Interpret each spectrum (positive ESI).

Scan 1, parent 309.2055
137.0595 100 C8H9O2+ (C10H20O2 lost)
109.0646 85 C7H9O+
273.1844 77 C18H25O2+ (2 H2O lost)
291.1949 61 C18H27O3+ (H2O lost)
121.1009 56
81.0697 45 C6H9+
135.1166 44 C10H15+ (C8H14O4 lost)
309.2057 36 C18H29O4+ precursor
119.0853 36 C9H11+ (C9H18O4 lost)
93.0697 36 C7H9+
255.1739 35 C18H23O+ (3 H2O lost)
145.1009 30 C11H13+ (C7H16O4 lost)
95.0853 30 C7H11+
140.1432 28
Assignment: Composition C18H29O4+; not identified further. RT 265 s.

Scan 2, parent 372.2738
216.1591 100 C11H22NO3+ (C9H16O2 lost)
62.0602 69 C2H8NO+
354.2630 51 C20H36NO4+ (H2O lost)
336.2526 38 C20H34NO3+ (2 H2O lost)
293.2104 38 C18H29O3+ (C2H9NO2 lost)
139.1115 36 C9H15O+
198.1485 34 C11H20NO2+ (C9H18O3 lost)
240.1590 28 C13H22NO3+ (C7H16O2 lost)
182.1538 26 C11H20NO+ (C9H18O4 lost)
173.1171 21 C9H17O3+ (C11H21NO2 lost)
372.2739 21 C20H38NO5+ precursor
72.0443 18 C3H6NO+
151.1115 17 C10H15O+
86.0599 17 C4H8NO+
Assignment: Composition C20H38NO5+; not identified further. RT 265 s.

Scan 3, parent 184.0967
184.0964 100 C9H14NO3+ precursor
139.0751 35 C8H11O2+ (CH3NO lost)
125.0595 27 C7H9O2+ (C2H5NO lost)
167.0700 22 C9H11O3+ (NH3 lost)
166.0857 9 C9H12NO2+ (H2O lost)
72.0807 5 C4H10N+ (C5H4O3 lost)
157.0856 5 C8H13O3+ (HCN lost)
81.0698 4 C6H9+ (C3H5NO3 lost)
142.0860 4 C7H12NO2+ (C2H2O lost)
142.0495 4 C6H8NO3+ (C3H6 lost)
97.0646 4 C6H9O+ (C3H5NO2 lost)
100.0755 4 C5H10NO+ (C4H4O2 lost)
121.1009 3
121.0646 3 C8H9O+ (CH5NO2 lost)
Assignment: Composition C9H14NO3+; not identified further. RT 268 s.

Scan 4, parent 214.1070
172.0965 100 C8H14NO3+ (C2H2O lost)
214.1069 20 C10H16NO4+ precursor
196.1328 12
57.0701 11 C4H9+ (C6H7NO4 lost)
85.0646 7 C5H9O+ (C5H7NO3 lost)
170.0408 6
86.0962 6 C5H12N+ (C5H4O4 lost)
179.0462 5
173.0998 4
196.0963 4 C10H14NO3+ (H2O lost)
81.0697 4
140.0339 3
95.0853 3
93.0697 3
Assignment: Composition C10H16NO4+; not identified further. RT 258 s.

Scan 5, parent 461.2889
407.2569 100 C27H35O3+ (3 H2O lost)
425.2672 99 C27H37O4+ (2 H2O lost)
461.2896 98 C27H41O6+ precursor
443.2779 79 C27H39O5+ (H2O lost)
85.0646 39 C5H9O+
113.0595 38 C6H9O2+
283.1687 30 C19H23O2+ (C8H18O4 lost)
389.2466 25 C27H33O2+ (H8O4 lost)
265.1582 22
311.1998 22 C21H27O2+ (C6H14O4 lost)
408.2606 20
426.2709 19
123.0802 19 C8H11O+
313.2156 18 C21H29O2+ (C6H12O4 lost)
Assignment: Composition C27H41O6+; not identified further. RT 261 s.

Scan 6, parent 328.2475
99.0802 100 C6H11O+
142.1224 73 C8H16NO+ (C10H18O3 lost)
196.1329 64 C11H18NO2+ (C7H16O2 lost)
139.1115 53 C9H15O+ (C9H19NO3 lost)
71.0854 46 C5H11+
173.1169 42 C9H17O3+ (C9H17NO lost)
214.1433 34 C11H20NO3+ (C7H14O lost)
293.2103 20 C18H29O3+ (H2O + NH3 lost)
155.1063 16 C9H15O2+ (C9H19NO2 lost)
109.1010 16 C8H13+
212.1641 15 C12H22NO2+ (C6H12O2 lost)
156.1380 14 C9H18NO+ (C9H16O3 lost)
125.0959 11 C8H13O+
310.2373 11 C18H32NO3+ (H2O lost)
Assignment: Composition C18H34NO4+; not identified further. RT 260 s.

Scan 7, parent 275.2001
275.2000 100 C18H27O2+ precursor
133.1010 21 C10H13+ (C8H14O2 lost)
147.1166 19 C11H15+ (C7H12O2 lost)
105.0698 16 C8H9+ (C10H18O2 lost)
119.0854 16 C9H11+ (C9H16O2 lost)
257.1896 11 C18H25O+ (H2O lost)
81.0698 9 C6H9+ (C12H18O2 lost)
145.1009 9 C11H13+ (C7H14O2 lost)
95.0854 9 C7H11+ (C11H16O2 lost)
91.0541 9 C7H7+ (C11H20O2 lost)
159.1166 8 C12H15+ (C6H12O2 lost)
107.0854 7 C8H11+ (C10H16O2 lost)
93.0698 7 C7H9+ (C11H18O2 lost)
161.1322 7 C12H17+ (C6H10O2 lost)
Assignment: Composition C18H27O2+; not identified further. Class: Fatty Acyls. RT 269 s.

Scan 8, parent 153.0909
153.0907 100 C9H13O2+ precursor
135.0802 61 C9H11O+ (H2O lost)
111.0802 45 C7H11O+ (C2H2O lost)
93.0697 42 C7H9+ (C2H4O2 lost)
107.0854 39 C8H11+ (CH2O2 lost)
110.0599 30
125.0959 24 C8H13O+ (CO lost)
112.0391 20
79.0541 18 C6H7+ (C3H6O2 lost)
111.0440 14 C6H7O2+ (C3H6 lost)
83.0490 14 C5H7O+ (C4H6O lost)
55.0181 13 C3H3O+ (C6H10O lost)
97.0283 12 C5H5O2+ (C4H8 lost)
125.0596 12 C7H9O2+ (C2H4 lost)
Assignment: Composition C9H13O2+; not identified further. Possibly formed in the source. RT 260 s.

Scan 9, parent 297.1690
261.1480 100 C16H21O3+ (2 H2O lost)
279.1587 37 C16H23O4+ (H2O lost)
233.1532 22 C15H21O2+ (CH2O2 + H2O lost)
165.1271 22 C11H17O+ (C5H8O4 lost)
109.0646 16 C7H9O+ (C9H16O4 lost)
251.1635 14 C15H23O3+ (CH2O2 lost)
95.0854 12 C7H11+
262.1515 11
81.0698 11 C6H9+
115.0388 10 C5H7O3+ (C11H18O2 lost)
87.0439 10 C4H7O2+
297.1696 9 C16H25O5+ precursor
107.0854 8 C8H11+ (C8H14O5 lost)
121.0646 8 C8H9O+ (C8H16O4 lost)
Assignment: Composition C16H25O5+; not identified further. RT 266 s.

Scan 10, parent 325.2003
289.1793 100 C18H25O3+ (2 H2O lost)
137.0596 57 C8H9O2+ (C10H20O3 lost)
325.1981 46 C18H29O5+ precursor
307.1898 41 C18H27O4+ (H2O lost)
109.0647 40 C7H9O+
150.0911 39
173.0587 36 C11H9O2+ (C7H20O3 lost)
271.1688 35 C18H23O2+ (3 H2O lost)
133.1010 27 C10H13+ (C8H16O5 lost)
135.1166 24 C10H15+ (C8H14O5 lost)
81.0698 24 C6H9+
95.0490 22 C6H7O+
95.0854 19 C7H11+
93.0697 18 C7H9+
Assignment: Likely formula C18H28O5 ([M+H]+, ion C18H29O5+). RT 264 s.

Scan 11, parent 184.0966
184.0964 100 C9H14NO3+ precursor
139.0751 37 C8H11O2+ (CH3NO lost)
125.0595 28 C7H9O2+ (C2H5NO lost)
167.0700 22 C9H11O3+ (NH3 lost)
166.0858 10 C9H12NO2+ (H2O lost)
123.0802 9 C8H11O+ (CH3NO2 lost)
72.0807 7 C4H10N+ (C5H4O3 lost)
167.1063 7
157.0857 6 C8H13O3+ (HCN lost)
100.0755 4 C5H10NO+ (C4H4O2 lost)
97.0646 4 C6H9O+ (C3H5NO2 lost)
142.0860 4 C7H12NO2+ (C2H2O lost)
142.0494 4 C6H8NO3+ (C3H6 lost)
81.0698 4 C6H9+ (C3H5NO3 lost)
Assignment: Composition C9H14NO3+; not identified further. RT 257 s.

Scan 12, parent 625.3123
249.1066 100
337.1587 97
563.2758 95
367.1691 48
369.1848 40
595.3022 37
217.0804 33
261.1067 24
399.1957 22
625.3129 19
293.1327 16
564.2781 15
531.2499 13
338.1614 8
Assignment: Unassigned. RT 260 s.

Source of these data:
Species: Alternaria
Instrument: Q Exactive
Method: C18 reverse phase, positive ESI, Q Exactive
Time: 3 weeks
Material: fungal culture extract
Extract: ethyl acetate
Project: Chemical and Genetic Fungal Diversity
